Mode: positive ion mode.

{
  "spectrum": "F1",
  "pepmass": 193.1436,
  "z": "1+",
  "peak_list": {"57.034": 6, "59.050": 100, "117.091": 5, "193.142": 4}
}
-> Ion C9H21O4+, likely [M+H]+ of C9H20O4; structure open. Confidence 0.95. It comes off at 119 s. CE 30.
Structure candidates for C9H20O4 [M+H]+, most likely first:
  33% 2-[2-(2-hydroxypropoxy)propoxy]propan-1-ol, CC(O)COC(C)COC(C)CO
  7% 3-[3-(3-hydroxypropoxy)propoxy]propan-1-ol, OCCCOCCCOCCCO
  60% not listed
Peak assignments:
  193.142: C9H21O4+ (precursor)
  117.091: C6H13O2+ loss of C3H8O2
  59.050: C3H7O+ loss of C6H14O3
  57.034: C3H5O+ loss of C6H16O3

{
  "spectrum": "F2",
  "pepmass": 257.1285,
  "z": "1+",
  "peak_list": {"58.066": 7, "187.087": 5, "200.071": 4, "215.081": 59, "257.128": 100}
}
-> Composition C15H17N2O2+; not identified further. Confidence 0.98. It comes off at 122 s. CE 30.
Peak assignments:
  257.128: C15H17N2O2+ (precursor)
  215.081: C12H11N2O2+ loss of C3H6
  200.071: C12H10NO2+ loss of C3H7N
  187.087: C11H11N2O+ loss of C4H6O
  58.066: C3H8N+ loss of C12H9NO2

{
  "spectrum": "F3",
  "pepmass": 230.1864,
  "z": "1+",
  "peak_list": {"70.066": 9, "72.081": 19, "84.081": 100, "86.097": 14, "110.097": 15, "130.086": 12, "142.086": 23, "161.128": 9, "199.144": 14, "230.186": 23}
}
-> Composition C11H24N3O2+; not identified further. Confidence 0.95. It comes off at 110 s. CE 30.
Peak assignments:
  230.186: C11H24N3O2+ (precursor)
  199.144: C10H19N2O2+ loss of CH5N
  161.128: C7H17N2O2+ loss of C4H7N
  142.086: C7H12NO2+ loss of C4H12N2
  130.086: C6H12NO2+ loss of C5H12N2
  110.097: C7H12N+ loss of C4H12N2O2
  86.097: C5H12N+ loss of C6H12N2O2
  84.081: C5H10N+ loss of C6H14N2O2
  72.081: C4H10N+ loss of C7H14N2O2
  70.066: C4H8N+ loss of C7H16N2O2

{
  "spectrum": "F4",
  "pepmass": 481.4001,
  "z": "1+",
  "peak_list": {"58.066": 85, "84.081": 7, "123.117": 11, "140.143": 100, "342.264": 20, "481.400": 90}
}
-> Level 2: Bis(2,2,6,6-tetramethyl-4-piperidyl)sebacate | C28H52N2O4 | [M+H]+ | CC1(C)CC(OC(=O)CCCCCCCCC(=O)OC2CC(C)(C)NC(C)(C)C2)CC(C)(C)N1 No standard was run, so an isomer is possible. Belongs to Lipids and lipid-like molecules / Fatty Acyls. It comes off at 107 s. CE 30.
Peak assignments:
  481.400: C28H53N2O4+ (precursor)
  342.264: C19H36NO4+ (*OC(=O)CCCCCCCCC(=O)OC1CC(C)(C)NC(C)(C)C1)
  140.143: C9H18N+ (*C1CC(C)(C)NC(C)(C)C1)
  123.117: C9H15+
  84.081: C5H10N+ tetrahydropyridinium (piperidine type)
  58.066: C3H8N+

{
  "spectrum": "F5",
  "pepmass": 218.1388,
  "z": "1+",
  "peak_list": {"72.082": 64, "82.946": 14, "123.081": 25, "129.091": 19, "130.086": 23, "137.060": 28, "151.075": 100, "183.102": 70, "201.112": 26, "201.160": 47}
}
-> Composition C10H20NO4+; not identified further. Confidence 0.99. It comes off at 116 s. CE 30.
Peak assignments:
  201.112: C10H17O4+ loss of NH3
  183.102: C10H15O3+ loss of H2O + NH3
  151.075: C9H11O2+ loss of CH9NO2
  137.060: C8H9O2+ loss of C2H11NO2
  129.091: C7H13O2+ loss of C3H7NO2
  123.081: C8H11O+ loss of C2H9NO3

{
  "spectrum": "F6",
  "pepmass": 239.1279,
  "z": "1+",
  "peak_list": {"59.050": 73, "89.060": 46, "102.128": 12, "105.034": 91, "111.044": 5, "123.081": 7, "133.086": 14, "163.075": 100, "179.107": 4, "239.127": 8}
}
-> Ion C13H19O4+, likely [M+H]+ of C13H18O4; structure open. Likely class: Benzene and substituted derivatives. Confidence 0.97. It comes off at 119 s. CE 30.
Structure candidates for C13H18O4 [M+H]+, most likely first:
  10% 1-(2-hydroxypropoxy)propan-2-yl benzoate, CC(O)COCC(C)OC(=O)c1ccccc1
  90% not listed
Peak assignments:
  239.127: C13H19O4+ (precursor)
  179.107: C11H15O2+ loss of C2H4O2
  163.075: C10H11O2+ loss of C3H8O2
  133.086: C6H13O3+ loss of C7H6O
  123.081: C8H11O+ loss of C5H8O3
  111.044: C6H7O2+ loss of C7H12O2
  105.034: C7H5O+ loss of C6H14O3
  89.060: C4H9O2+ loss of C9H10O2
  59.050: C3H7O+ loss of C10H12O3

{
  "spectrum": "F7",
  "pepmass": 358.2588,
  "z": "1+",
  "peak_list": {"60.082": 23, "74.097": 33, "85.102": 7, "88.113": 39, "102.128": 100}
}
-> Tentative composition C19H36NO5+. Confidence 0.79. It comes off at 55 s. CE 30.
Peak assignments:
  102.128: C6H16N+
  88.113: C5H14N+
  85.102: C6H13+
  74.097: C4H12N+
  60.082: C3H10N+

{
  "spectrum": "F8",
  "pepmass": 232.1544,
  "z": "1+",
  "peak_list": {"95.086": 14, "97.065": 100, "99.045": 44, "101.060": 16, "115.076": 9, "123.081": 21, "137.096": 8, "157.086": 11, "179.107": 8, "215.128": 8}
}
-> Composition C11H22NO4+; not identified further. Confidence 1.00. It comes off at 40 s. CE 30.
Peak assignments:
  215.128: C11H19O4+ loss of NH3
  179.107: C11H15O2+ loss of 2 H2O + NH3
  157.086: C8H13O3+ loss of C3H9NO
  137.096: C9H13O+ loss of C2H9NO3
  123.081: C8H11O+ loss of C3H11NO3
  115.076: C6H11O2+ loss of C5H11NO2
  101.060: C5H9O2+ loss of C6H13NO2
  99.045: C5H7O2+ loss of C6H15NO2
  97.065: C6H9O+ loss of C5H13NO3
  95.086: C7H11+ loss of C4H11NO4

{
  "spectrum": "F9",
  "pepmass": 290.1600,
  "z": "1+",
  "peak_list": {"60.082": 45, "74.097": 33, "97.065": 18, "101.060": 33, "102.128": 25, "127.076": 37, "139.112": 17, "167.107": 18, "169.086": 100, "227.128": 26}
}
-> Composition C13H24NO6+; not identified further. Confidence 0.95. It comes off at 52 s. CE 30.
Peak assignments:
  227.128: C12H19O4+ loss of CH5NO2
  169.086: C9H13O3+ loss of C4H11NO3
  167.107: C10H15O2+ loss of C3H9NO4
  139.112: C9H15O+ loss of C4H9NO5
  127.076: C7H11O2+ loss of C6H13NO4
  101.060: C5H9O2+ loss of C8H15NO4
  97.065: C6H9O+ loss of C7H15NO5

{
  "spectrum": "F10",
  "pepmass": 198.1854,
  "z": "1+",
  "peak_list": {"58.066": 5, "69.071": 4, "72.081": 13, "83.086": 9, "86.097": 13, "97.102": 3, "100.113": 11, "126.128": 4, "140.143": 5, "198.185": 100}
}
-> Composition C12H24NO+; not identified further. Confidence 1.00. It comes off at 42 s. CE 30.
Peak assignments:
  198.185: C12H24NO+ (precursor)
  140.143: C9H18N+ loss of C3H6O
  126.128: C8H16N+ loss of C4H8O
  100.113: C6H14N+ loss of C6H10O
  97.102: C7H13+ loss of C5H11NO
  86.097: C5H12N+ loss of C7H12O
  83.086: C6H11+ loss of C6H13NO
  72.081: C4H10N+ loss of C8H14O
  69.071: C5H9+ loss of C7H15NO
  58.066: C3H8N+ loss of C9H16O

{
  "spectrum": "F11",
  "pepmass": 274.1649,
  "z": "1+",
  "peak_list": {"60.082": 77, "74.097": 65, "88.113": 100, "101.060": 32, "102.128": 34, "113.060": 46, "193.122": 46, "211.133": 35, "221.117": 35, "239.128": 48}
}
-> Composition C13H24NO5+; not identified further. Confidence 0.98. It comes off at 56 s. CE 30.
Peak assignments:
  239.128: C13H19O4+ loss of H2O + NH3
  221.117: C13H17O3+ loss of 2 H2O + NH3
  211.133: C12H19O3+ loss of CH5NO2
  193.122: C12H17O2+ loss of CH7NO3
  113.060: C6H9O2+ loss of C7H15NO3
  101.060: C5H9O2+ loss of C8H15NO3

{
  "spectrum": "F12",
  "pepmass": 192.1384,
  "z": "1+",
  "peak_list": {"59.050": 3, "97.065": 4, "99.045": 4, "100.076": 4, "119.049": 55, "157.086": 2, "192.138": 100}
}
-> Composition C12H18NO+; not identified further. Likely class: Benzene and substituted derivatives. Confidence 1.00. It comes off at 80 s. CE 30.
Peak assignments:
  192.138: C12H18NO+ (precursor)
  119.049: C8H7O+ loss of C4H11N
  100.076: C5H10NO+ loss of C7H8
  97.065: C6H9O+ loss of C6H9N
  59.050: C3H7O+ loss of C9H11N

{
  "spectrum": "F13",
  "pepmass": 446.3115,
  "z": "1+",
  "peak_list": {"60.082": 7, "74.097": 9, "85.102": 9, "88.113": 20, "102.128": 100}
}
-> Precursor ion composition C23H44NO7+; no structure assigned. It comes off at 77 s. CE 30.
Peak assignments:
  102.128: C6H16N+
  88.113: C5H14N+
  85.102: C6H13+
  74.097: C4H12N+
  60.082: C3H10N+

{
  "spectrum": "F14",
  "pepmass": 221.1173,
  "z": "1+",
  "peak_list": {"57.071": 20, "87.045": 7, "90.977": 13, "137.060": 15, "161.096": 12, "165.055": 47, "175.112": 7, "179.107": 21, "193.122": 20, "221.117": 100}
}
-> Composition C13H17O3+; not identified further. Confidence 1.00. It comes off at 80 s. CE 30.
Peak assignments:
  221.117: C13H17O3+ (precursor)
  193.122: C12H17O2+ loss of CO
  179.107: C11H15O2+ loss of C2H2O
  175.112: C12H15O+ loss of CH2O2
  165.055: C9H9O3+ loss of C4H8
  161.096: C11H13O+ loss of C2H4O2
  137.060: C8H9O2+ loss of C5H8O
  87.045: C4H7O2+ loss of C9H10O
  57.071: C4H9+ loss of C9H8O3

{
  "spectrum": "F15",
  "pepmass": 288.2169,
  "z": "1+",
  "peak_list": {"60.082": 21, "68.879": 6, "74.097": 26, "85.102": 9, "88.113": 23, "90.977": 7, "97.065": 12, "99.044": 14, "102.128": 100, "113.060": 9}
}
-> Composition C15H30NO4+; not identified further. Confidence 0.90. It comes off at 66 s. CE 30.
Peak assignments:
  113.060: C6H9O2+ loss of C9H21NO2
  99.044: C5H7O2+ loss of C10H23NO2
  97.065: C6H9O+ loss of C9H21NO3
  85.102: C6H13+

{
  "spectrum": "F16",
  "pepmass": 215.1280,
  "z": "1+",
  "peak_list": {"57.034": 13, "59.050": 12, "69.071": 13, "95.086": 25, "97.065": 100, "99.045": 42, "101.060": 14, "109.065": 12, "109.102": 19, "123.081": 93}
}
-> Composition C11H19O4+; not identified further. Confidence 0.96. It comes off at 57 s. CE 30.
Peak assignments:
  123.081: C8H11O+ loss of C3H8O3
  109.102: C8H13+ loss of C3H6O4
  109.065: C7H9O+ loss of C4H10O3
  101.060: C5H9O2+ loss of C6H10O2
  99.045: C5H7O2+ loss of C6H12O2
  97.065: C6H9O+ loss of C5H10O3
  95.086: C7H11+ loss of C4H8O4
  69.071: C5H9+ loss of C6H10O4
  59.050: C3H7O+ loss of C8H12O3
  57.034: C3H5O+ loss of C8H14O3

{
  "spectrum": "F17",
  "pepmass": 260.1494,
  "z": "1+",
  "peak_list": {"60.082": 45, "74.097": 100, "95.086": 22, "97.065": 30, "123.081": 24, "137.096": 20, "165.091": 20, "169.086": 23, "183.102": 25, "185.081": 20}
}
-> Composition C12H22NO5+; not identified further. Confidence 1.00. It comes off at 77 s. CE 30.
Peak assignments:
  185.081: C9H13O4+ loss of C3H9NO
  183.102: C10H15O3+ loss of C2H7NO2
  169.086: C9H13O3+ loss of C3H9NO2
  165.091: C10H13O2+ loss of C2H9NO3
  137.096: C9H13O+ loss of C3H9NO4
  123.081: C8H11O+ loss of C4H11NO4
  97.065: C6H9O+ loss of C6H13NO4
  95.086: C7H11+ loss of C5H11NO5

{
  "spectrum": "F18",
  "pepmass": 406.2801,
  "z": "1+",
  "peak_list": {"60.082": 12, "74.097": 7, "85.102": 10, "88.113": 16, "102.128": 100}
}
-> Tentative composition C20H40NO7+. Another ion of the same compound would help confirm this. Confidence 0.73. It comes off at 51 s. CE 30.
Peak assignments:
  102.128: C6H16N+
  88.113: C5H14N+
  85.102: C6H13+
  74.097: C4H12N+
  60.082: C3H10N+

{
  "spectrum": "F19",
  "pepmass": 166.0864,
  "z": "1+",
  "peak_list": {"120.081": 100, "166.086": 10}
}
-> Phenylalanine, NC(Cc1ccccc1)C(=O)O; C9H11NO2, [M+H]+. No standard was run. Likely class: Carboxylic acids and derivatives. Confidence 0.93. It comes off at 116 s. CE 30.
Structure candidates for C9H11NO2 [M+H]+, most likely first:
  93% Phenylalanine, NC(Cc1ccccc1)C(=O)O
  7% not listed
Peak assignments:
  166.086: C9H12NO2+ (precursor)
  120.081: C8H10N+ phenylalanine immonium

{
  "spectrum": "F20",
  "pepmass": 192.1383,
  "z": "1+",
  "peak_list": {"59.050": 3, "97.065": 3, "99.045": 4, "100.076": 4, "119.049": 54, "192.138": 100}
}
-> Composition C12H18NO+; not identified further. Likely class: Benzene and substituted derivatives. Confidence 1.00. It comes off at 46 s. CE 30.
Peak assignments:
  192.138: C12H18NO+ (precursor)
  119.049: C8H7O+ loss of C4H11N
  100.076: C5H10NO+ loss of C7H8
  97.065: C6H9O+ loss of C6H9N
  59.050: C3H7O+ loss of C9H11N

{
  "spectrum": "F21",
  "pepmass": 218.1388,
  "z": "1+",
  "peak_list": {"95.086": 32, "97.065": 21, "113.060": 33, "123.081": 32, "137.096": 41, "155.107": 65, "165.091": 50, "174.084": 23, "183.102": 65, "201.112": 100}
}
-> Composition C10H20NO4+; not identified further. Confidence 1.00. It comes off at 51 s. CE 30.
Peak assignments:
  201.112: C10H17O4+ loss of NH3
  183.102: C10H15O3+ loss of H2O + NH3
  165.091: C10H13O2+ loss of 2 H2O + NH3
  155.107: C9H15O2+ loss of CH5NO2
  137.096: C9H13O+ loss of CH7NO3
  123.081: C8H11O+ loss of C2H9NO3
  113.060: C6H9O2+ loss of C4H11NO2
  97.065: C6H9O+ loss of C4H11NO3
  95.086: C7H11+ loss of C3H9NO4

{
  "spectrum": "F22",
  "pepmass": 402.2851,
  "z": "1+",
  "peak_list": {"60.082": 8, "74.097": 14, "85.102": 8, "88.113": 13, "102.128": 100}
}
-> Tentative composition C21H40NO6+. Confidence 0.72. It comes off at 104 s. CE 30.
Peak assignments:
  102.128: C6H16N+
  88.113: C5H14N+
  85.102: C6H13+
  74.097: C4H12N+
  60.082: C3H10N+

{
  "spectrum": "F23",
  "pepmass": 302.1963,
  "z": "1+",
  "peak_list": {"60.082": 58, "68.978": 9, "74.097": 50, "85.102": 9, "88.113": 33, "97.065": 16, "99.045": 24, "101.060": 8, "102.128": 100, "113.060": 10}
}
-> Composition C15H28NO5+; not identified further. Confidence 0.92. It comes off at 95 s. CE 30.
Peak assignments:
  113.060: C6H9O2+ loss of C9H19NO3
  101.060: C5H9O2+
  99.045: C5H7O2+
  97.065: C6H9O+
  85.102: C6H13+

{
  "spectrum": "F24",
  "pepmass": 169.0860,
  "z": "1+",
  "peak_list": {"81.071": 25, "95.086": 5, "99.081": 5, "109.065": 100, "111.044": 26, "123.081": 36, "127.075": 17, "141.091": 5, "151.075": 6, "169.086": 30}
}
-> Composition C9H13O3+; not identified further. Confidence 1.00. It comes off at 42 s. CE 30.
Peak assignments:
  169.086: C9H13O3+ (precursor)
  151.075: C9H11O2+ loss of H2O
  141.091: C8H13O2+ loss of CO
  127.075: C7H11O2+ loss of C2H2O
  123.081: C8H11O+ loss of CH2O2
  111.044: C6H7O2+ loss of C3H6O
  109.065: C7H9O+ loss of C2H4O2
  99.081: C6H11O+ loss of C3H2O2
  95.086: C7H11+ loss of C2H2O3
  81.071: C6H9+ loss of C3H4O3

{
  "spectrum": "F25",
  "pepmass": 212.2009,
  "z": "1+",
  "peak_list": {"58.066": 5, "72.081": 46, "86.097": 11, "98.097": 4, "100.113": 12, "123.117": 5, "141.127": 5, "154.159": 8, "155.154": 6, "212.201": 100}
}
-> Composition C13H26NO+; not identified further. Confidence 0.99. It comes off at 48 s. CE 30.
Peak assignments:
  212.201: C13H26NO+ (precursor)
  154.159: C10H20N+ loss of C3H6O
  141.127: C9H17O+ loss of C4H9N
  123.117: C9H15+ loss of C4H11NO
  100.113: C6H14N+ loss of C7H12O
  98.097: C6H12N+ loss of C7H14O
  86.097: C5H12N+ loss of C8H14O
  72.081: C4H10N+ loss of C9H16O
  58.066: C3H8N+ loss of C10H18O

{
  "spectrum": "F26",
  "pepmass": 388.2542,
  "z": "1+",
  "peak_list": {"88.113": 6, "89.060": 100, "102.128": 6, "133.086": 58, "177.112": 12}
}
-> Octaethylene glycol, OCCOCCOCCOCCOCCOCCOCCOCCO; C16H34O9, [M+NH4]+. No standard was run. Likely class: Organooxygen compounds. Confidence 0.91. It comes off at 113 s. CE 30.
Structure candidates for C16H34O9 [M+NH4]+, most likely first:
  91% Octaethylene glycol, OCCOCCOCCOCCOCCOCCOCCOCCO
  9% not listed
Peak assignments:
  177.112: C8H17O4+ (*CCOCCOCCOCCO)
  133.086: C6H13O3+ (*CCOCCOCCO)
  89.060: C4H9O2+ (*CCOCCO)

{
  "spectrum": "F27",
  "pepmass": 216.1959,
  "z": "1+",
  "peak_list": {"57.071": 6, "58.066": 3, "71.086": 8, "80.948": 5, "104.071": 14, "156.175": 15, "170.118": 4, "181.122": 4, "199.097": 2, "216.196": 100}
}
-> Ion C12H26NO2+, likely [M+H]+ of C12H25NO2; structure open. Confidence 0.92. It comes off at 118 s. CE 30.
Structure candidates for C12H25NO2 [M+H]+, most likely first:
  7% CCCCCC(CC)NC(CC)C(=O)O (in silico)
  6% 2-(octan-2-ylamino)butanoic acid, CCCCCCC(C)NC(CC)C(=O)O
  4% CCCCCC(CC)NC(C)(C)C(=O)O (in silico)
  3% methyl (2S)-2-(octan-2-ylamino)propanoate, CCCCCCC(C)NC(C)C(=O)OC
  80% not listed
Peak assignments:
  216.196: C12H26NO2+ (precursor)
  156.175: C10H22N+ loss of C2H4O2
  104.071: C4H10NO2+ loss of C8H16
  71.086: C5H11+ loss of C7H15NO2
  58.066: C3H8N+ loss of C9H18O2
  57.071: C4H9+ loss of C8H17NO2

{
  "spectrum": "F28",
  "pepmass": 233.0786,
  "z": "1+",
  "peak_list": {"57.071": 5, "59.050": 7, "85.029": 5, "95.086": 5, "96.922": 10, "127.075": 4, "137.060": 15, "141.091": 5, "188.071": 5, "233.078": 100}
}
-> Ion C11H14NaO4+, likely [M+Na]+ of C11H14O4; structure open. Confidence 0.94. It comes off at 118 s. CE 30.
Peak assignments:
  233.078: C11H14NaO4+ (precursor)
  141.091: C8H13O2+ loss of C3HNaO2
  137.060: C8H9O2+ loss of C3H5NaO2
  127.075: C7H11O2+ loss of C4H3NaO2
  95.086: C7H11+ loss of C4H3NaO4
  85.029: C4H5O2+ loss of C7H9NaO2
  59.050: C3H7O+ loss of C8H7NaO3
  57.071: C4H9+ loss of C7H5NaO4

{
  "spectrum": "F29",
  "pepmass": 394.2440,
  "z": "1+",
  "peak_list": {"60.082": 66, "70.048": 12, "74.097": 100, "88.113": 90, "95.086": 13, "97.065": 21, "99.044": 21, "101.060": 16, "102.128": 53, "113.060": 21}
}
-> Composition C18H36NO8+; not identified further. Confidence 0.94. It comes off at 53 s. CE 30.
Peak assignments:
  113.060: C6H9O2+
  101.060: C5H9O2+
  99.044: C5H7O2+
  97.065: C6H9O+
  95.086: C7H11+

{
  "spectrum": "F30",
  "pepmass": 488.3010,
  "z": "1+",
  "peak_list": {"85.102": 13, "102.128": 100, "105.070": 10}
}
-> Level 4: C28H42NO6+. It comes off at 125 s. CE 30.
Peak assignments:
  105.070: C8H9+
  102.128: C6H16N+
  85.102: C6H13+

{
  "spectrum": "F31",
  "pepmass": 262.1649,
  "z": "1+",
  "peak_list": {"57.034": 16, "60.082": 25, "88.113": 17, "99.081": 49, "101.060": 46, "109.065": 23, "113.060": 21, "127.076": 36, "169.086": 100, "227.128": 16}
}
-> Composition C12H24NO5+; not identified further. Confidence 0.96. It comes off at 42 s. CE 30.
Peak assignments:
  227.128: C12H19O4+ loss of H2O + NH3
  169.086: C9H13O3+ loss of C3H11NO2
  127.076: C7H11O2+ loss of C5H13NO3
  113.060: C6H9O2+ loss of C6H15NO3
  109.065: C7H9O+ loss of C5H15NO4
  101.060: C5H9O2+ loss of C7H15NO3
  99.081: C6H11O+ loss of C6H13NO4
  57.034: C3H5O+

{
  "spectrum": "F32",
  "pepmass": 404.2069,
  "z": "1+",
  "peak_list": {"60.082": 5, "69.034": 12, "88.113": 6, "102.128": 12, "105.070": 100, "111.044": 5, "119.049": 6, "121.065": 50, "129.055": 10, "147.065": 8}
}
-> Composition C22H30NO6+; not identified further. Confidence 1.00. It comes off at 122 s. CE 30.
Peak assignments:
  147.065: C6H11O4+
  129.055: C6H9O3+
  121.065: C8H9O+
  119.049: C8H7O+
  111.044: C6H7O2+
  105.070: C8H9+
  69.034: C4H5O+

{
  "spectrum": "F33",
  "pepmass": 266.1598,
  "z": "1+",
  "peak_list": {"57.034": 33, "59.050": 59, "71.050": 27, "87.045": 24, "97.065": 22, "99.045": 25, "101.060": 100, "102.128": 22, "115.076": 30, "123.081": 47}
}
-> Composition C11H24NO6+; not identified further. Confidence 0.94. It comes off at 49 s. CE 30.
Peak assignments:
  123.081: C8H11O+ loss of C3H13NO5
  115.076: C6H11O2+ loss of C5H13NO4
  101.060: C5H9O2+ loss of C6H15NO4
  99.045: C5H7O2+ loss of C6H17NO4
  97.065: C6H9O+ loss of C5H15NO5
  87.045: C4H7O2+ loss of C7H17NO4
  71.050: C4H7O+ loss of C7H17NO5
  59.050: C3H7O+
  57.034: C3H5O+

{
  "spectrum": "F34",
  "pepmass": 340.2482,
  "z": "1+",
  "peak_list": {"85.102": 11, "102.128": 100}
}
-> Composition C19H34NO4+; not identified further. Confidence 0.93. It comes off at 125 s. CE 30.
Peak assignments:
  85.102: C6H13+

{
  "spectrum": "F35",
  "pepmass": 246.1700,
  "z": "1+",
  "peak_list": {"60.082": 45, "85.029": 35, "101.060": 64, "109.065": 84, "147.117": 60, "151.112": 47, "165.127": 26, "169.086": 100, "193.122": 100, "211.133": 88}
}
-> Composition C12H24NO4+; not identified further. Confidence 1.00. It comes off at 116 s. CE 30.
Peak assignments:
  211.133: C12H19O3+ loss of H2O + NH3
  193.122: C12H17O2+ loss of 2 H2O + NH3
  169.086: C9H13O3+ loss of C3H11NO
  165.127: C11H17O+ loss of CH7NO3
  151.112: C10H15O+ loss of C2H9NO3
  147.117: C11H15+ loss of CH9NO4
  109.065: C7H9O+ loss of C5H15NO3
  101.060: C5H9O2+ loss of C7H15NO2
  85.029: C4H5O2+ loss of C8H19NO2

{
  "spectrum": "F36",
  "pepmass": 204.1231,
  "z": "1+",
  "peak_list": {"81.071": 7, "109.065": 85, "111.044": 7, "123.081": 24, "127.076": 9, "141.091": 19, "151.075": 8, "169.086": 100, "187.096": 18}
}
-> Composition C9H18NO4+; not identified further. Confidence 1.00. It comes off at 42 s. CE 30.
Peak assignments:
  187.096: C9H15O4+ loss of NH3
  169.086: C9H13O3+ loss of H2O + NH3
  151.075: C9H11O2+ loss of 2 H2O + NH3
  141.091: C8H13O2+ loss of CH5NO2
  127.076: C7H11O2+ loss of C2H7NO2
  123.081: C8H11O+ loss of CH7NO3
  111.044: C6H7O2+ loss of C3H11NO2
  109.065: C7H9O+ loss of C2H9NO3
  81.071: C6H9+ loss of C3H9NO4

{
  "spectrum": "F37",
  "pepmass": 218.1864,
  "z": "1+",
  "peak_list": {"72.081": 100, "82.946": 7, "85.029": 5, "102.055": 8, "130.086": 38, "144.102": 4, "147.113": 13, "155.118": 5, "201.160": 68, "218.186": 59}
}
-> Ion C10H24N3O2+, likely [M+H]+ of C10H23N3O2; structure open. Confidence 0.99. It comes off at 107 s. CE 30.
Structure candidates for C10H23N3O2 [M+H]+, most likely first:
  7% 3-hydroxypropionyl spermidine, NCCCNCCCCNC(=O)CCO
  3% N-[4-(3-aminopropylamino)butyl]-2-hydroxypropanamide, CC(O)C(=O)NCCCCNCCCN (in silico)
  90% not listed
Peak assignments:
  218.186: C10H24N3O2+ (precursor)
  201.160: C10H21N2O2+ loss of NH3
  155.118: C8H15N2O+ loss of C2H9NO
  147.113: C6H15N2O2+ loss of C4H9N
  144.102: C7H14NO2+ loss of C3H10N2
  130.086: C6H12NO2+ loss of C4H12N2
  102.055: C4H8NO2+ loss of C6H16N2
  85.029: C4H5O2+ loss of C6H19N3
  72.081: C4H10N+ loss of C6H14N2O2

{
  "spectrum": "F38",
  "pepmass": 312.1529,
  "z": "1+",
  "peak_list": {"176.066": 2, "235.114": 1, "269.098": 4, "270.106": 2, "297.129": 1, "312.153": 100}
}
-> Composition C18H22N3S+; not identified further. Confidence 0.96. It comes off at 113 s. CE 30.
Peak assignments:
  312.153: C18H22N3S+ (precursor)
  297.129: C17H19N3S+•
  270.106: C15H16N3S+ loss of C3H6
  269.098: C15H15N3S+•
  235.114: C12H17N3S+•
  176.066: C11H12S+•

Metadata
Organism or sample type: Homo sapiens
MS platform: Thermo Q Exactive Orbitrap
This injection: extract: methanol/MTBE/water lipid extraction (upper MTBE phase); strain: MiaPaCa-2; material: pancreatic cancer cells; chromatography: Reversed phase; Cadenza CD-C18 HPLC column (3.0 μm) 2.0 mm i.d. x 150 mm length (Imtakt, CD025)
Project: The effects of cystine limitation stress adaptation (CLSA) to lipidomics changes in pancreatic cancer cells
